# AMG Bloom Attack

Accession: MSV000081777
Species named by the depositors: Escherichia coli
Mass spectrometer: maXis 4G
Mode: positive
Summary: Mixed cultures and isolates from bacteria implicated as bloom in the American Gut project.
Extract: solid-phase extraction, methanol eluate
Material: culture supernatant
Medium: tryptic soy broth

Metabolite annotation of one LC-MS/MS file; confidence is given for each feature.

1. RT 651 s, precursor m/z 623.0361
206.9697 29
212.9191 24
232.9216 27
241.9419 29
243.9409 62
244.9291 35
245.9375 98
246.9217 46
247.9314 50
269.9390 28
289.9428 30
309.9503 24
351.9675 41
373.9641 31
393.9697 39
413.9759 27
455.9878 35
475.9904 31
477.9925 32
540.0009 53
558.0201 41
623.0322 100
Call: Unassigned.

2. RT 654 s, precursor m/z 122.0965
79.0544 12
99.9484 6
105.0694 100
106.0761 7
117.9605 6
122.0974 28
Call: The ion is C8H12N+.
Peaks:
- 79.0544 C6H7+ loss of C2H5N
- 105.0694 C8H9+ loss of NH3
- 122.0974 precursor

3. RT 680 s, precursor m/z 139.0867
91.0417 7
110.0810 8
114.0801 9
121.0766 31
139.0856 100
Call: Ion C7H11N2O+, likely [M+H]+ of C7H10N2O; structure open.
Chance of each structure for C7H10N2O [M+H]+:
- (5-cyclopropyl-1H-imidazol-2-yl)methanol, OCc1ncc(C2CC2)[nH]1 (0.21)
- (2-cyclopropyl-1H-imidazol-5-yl)methanol, OCc1cnc(C2CC2)[nH]1 (0.07)
- 6-methyl-6,7-dihydro-5H-pyrrolo[1,2-a]imidazol-7-ol, CC1Cn2ccnc2C1O (0.06)
- not listed (0.66)
Peaks:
- 121.0766 C7H9N2+ loss of H2O
- 139.0856 precursor

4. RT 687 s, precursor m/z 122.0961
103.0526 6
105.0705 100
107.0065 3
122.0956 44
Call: The ion is C8H12N+. Likely class: Benzene and substituted derivatives.
Peaks:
- 105.0705 C8H9+ loss of NH3
- 122.0956 precursor

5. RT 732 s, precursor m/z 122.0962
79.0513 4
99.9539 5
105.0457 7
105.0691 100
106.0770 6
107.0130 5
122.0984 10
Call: The ion is C8H12N+.
Peaks:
- 105.0691 C8H9+ loss of NH3

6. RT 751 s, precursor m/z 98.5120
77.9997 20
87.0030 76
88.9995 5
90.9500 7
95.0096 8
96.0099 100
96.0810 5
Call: No confident match or formula.

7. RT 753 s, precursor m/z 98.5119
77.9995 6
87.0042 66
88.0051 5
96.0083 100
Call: Unknown.

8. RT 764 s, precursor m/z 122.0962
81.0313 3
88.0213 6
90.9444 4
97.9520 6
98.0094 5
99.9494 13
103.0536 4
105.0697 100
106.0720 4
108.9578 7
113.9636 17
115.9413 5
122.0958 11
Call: The ion is C8H12N+. Likely class: Benzene and substituted derivatives.
Peaks:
- 105.0697 C8H9+ loss of NH3
- 122.0958 precursor
